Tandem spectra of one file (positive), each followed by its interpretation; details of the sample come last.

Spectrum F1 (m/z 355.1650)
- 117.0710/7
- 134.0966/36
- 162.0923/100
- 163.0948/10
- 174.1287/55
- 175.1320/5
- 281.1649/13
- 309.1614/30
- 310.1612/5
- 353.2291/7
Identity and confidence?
C20H23N2O4+; most likely C20H22N2O4 as [M+H]+. No structure assigned. Class: Carboxylic acids and derivatives. RT = 5.6 min

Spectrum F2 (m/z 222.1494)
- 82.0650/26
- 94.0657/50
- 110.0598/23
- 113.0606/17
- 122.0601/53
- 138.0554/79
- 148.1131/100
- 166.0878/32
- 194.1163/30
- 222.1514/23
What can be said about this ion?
The ion is C13H20NO2+. RT = 5.2 min

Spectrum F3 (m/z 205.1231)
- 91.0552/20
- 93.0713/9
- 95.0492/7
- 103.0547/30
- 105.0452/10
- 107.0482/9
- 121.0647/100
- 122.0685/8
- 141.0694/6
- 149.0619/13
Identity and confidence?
The ion is C13H17O2+. RT = 5.7 min

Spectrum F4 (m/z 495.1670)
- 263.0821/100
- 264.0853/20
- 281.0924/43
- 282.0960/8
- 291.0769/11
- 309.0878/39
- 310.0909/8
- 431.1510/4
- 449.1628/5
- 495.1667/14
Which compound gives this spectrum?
C28H23N4O5+; most likely C28H22N4O5 as [M+H]+. No structure assigned. RT = 5.7 min.
Structure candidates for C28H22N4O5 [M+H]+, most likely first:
- 19% O=C(NC(Cc1c[nH]c2ccccc12)C(=O)O)c1cc2c([nH]c3ccccc32)c(-c2ccc(CO)o2)n1 (in silico)
- 81% other

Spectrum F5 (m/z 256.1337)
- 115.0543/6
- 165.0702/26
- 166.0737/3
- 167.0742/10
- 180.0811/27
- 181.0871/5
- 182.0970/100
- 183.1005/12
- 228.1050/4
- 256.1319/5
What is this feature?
C16H18NO2+; most likely C16H17NO2 as [M+H]+. No structure assigned. RT = 5.3 min

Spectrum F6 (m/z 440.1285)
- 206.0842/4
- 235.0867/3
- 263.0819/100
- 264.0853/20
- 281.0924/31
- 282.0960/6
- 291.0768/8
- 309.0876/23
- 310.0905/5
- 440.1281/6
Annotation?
The ion is C22H22N3O5S+. RT = 5.5 min

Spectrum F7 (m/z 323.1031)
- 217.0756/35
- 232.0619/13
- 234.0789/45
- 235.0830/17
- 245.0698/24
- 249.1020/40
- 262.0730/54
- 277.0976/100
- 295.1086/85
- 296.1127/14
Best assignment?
C18H15N2O4+; most likely C18H14N2O4 as [M+H]+. No structure assigned. RT = 5.4 min.
Structure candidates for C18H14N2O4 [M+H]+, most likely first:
- 47% Flazine methyl ether, COCc1ccc(-c2nc(C(=O)O)cc3c2[nH]c2ccccc23)o1
- 53% other

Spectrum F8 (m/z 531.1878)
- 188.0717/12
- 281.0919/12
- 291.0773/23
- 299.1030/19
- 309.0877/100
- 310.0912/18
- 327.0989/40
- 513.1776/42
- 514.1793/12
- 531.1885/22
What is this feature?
C28H27N4O7+; most likely C28H26N4O7 as [M+H]+. No structure assigned. RT = 5.2 min

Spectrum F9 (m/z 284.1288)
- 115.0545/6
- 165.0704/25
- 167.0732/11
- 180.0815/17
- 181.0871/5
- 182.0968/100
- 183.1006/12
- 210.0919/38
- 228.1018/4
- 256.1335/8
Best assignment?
C17H18NO3+; most likely C17H17NO3 as [M+H]+. No structure assigned. RT = 5.3 min

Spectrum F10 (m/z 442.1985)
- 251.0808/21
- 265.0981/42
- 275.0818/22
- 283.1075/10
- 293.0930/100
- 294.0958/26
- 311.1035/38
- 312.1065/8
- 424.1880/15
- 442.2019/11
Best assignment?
C23H28N3O6+; most likely C23H27N3O6 as [M+H]+. No structure assigned. RT = 5.5 min

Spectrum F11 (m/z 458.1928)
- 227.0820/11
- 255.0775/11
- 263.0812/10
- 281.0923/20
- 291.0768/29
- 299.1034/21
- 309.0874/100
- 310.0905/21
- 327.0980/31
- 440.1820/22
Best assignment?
C23H28N3O7+; most likely C23H27N3O7 as [M+H]+. No structure assigned. RT = 5.2 min

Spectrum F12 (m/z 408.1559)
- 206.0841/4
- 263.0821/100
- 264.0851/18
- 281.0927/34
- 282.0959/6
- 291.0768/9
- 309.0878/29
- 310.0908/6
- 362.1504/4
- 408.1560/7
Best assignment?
C22H22N3O5+; most likely C22H21N3O5 as [M+H]+. No structure assigned. RT = 5.6 min.
Structure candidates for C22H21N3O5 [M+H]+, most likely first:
- 23% CC(C)C(NC(=O)c1cc2c([nH]c3ccccc32)c(-c2ccc(CO)o2)n1)C(=O)O (in silico)
- 77% other

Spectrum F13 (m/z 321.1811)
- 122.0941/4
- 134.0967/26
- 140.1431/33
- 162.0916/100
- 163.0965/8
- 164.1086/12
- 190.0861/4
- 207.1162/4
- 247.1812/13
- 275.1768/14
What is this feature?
C17H25N2O4+; most likely C17H24N2O4 as [M+H]+. No structure assigned. Class: Carboxylic acids and derivatives. RT = 5.6 min

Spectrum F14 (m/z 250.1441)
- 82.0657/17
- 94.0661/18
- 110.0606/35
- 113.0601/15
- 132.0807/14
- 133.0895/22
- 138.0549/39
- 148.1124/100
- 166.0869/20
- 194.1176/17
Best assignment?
The ion is C14H20NO3+. RT = 5.2 min

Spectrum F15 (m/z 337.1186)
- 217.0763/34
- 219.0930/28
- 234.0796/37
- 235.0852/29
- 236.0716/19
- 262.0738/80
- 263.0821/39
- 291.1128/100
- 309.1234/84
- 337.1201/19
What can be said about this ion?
C19H17N2O4+; most likely C19H16N2O4 as [M+H]+. No structure assigned. RT = 5.7 min.
Structure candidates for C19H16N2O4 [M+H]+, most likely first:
- 12% CCOCc1ccc(-c2nc(C(=O)O)cc3c2[nH]c2ccccc23)o1 (in silico)
- 88% other

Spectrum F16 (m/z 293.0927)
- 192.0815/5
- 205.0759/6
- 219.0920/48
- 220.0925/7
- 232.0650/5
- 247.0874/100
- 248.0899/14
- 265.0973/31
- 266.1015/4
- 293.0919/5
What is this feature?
C17H13N2O3+; most likely C17H12N2O3 as [M+H]+. No structure assigned. RT = 5.3 min.
Structure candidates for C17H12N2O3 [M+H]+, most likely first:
- 17% Cc1ccc(-c2nc(C(=O)O)cc3c2[nH]c2ccccc23)o1 (in silico)
- 6% O=C(O)Cc1c2ccccc2n2c1[nH]c(=O)c1ccccc12
- 77% other

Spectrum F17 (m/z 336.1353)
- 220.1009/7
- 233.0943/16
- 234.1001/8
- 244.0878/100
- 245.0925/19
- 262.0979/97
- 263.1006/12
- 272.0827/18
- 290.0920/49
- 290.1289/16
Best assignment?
C19H18N3O3+; most likely C19H17N3O3 as [M+H]+. No structure assigned. RT = 5.5 min

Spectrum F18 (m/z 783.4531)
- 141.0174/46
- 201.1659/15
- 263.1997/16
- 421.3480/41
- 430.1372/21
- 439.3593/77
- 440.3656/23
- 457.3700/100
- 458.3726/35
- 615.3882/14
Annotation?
C41H67O14+; most likely C41H66O14 as [M+H]+. No structure assigned. RT = 5.6 min

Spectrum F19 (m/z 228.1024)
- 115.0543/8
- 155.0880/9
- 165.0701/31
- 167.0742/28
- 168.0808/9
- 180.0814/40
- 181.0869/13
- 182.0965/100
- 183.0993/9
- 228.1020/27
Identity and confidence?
C14H14NO2+; most likely C14H13NO2 as [M+H]+. No structure assigned. RT = 5.6 min

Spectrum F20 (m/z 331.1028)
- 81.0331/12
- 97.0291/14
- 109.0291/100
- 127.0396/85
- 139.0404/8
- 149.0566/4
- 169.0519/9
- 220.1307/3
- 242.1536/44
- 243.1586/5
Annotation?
The ion is C14H19O9+. Class: Carboxylic acids and derivatives. RT = 5.4 min.
Structure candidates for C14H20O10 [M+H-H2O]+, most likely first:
- 18% CC(=O)OCC1OC(O)C(OC(C)=O)C(OC(C)=O)C1OC(C)=O
- 82% other

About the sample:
Source given for the study: food metagenome
MS platform: maXis
Extract: ethanol
Material: food and beverage
Method: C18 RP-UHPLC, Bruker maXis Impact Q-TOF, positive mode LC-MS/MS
Study: Global Foodomics dataset 3500
Keywords: food
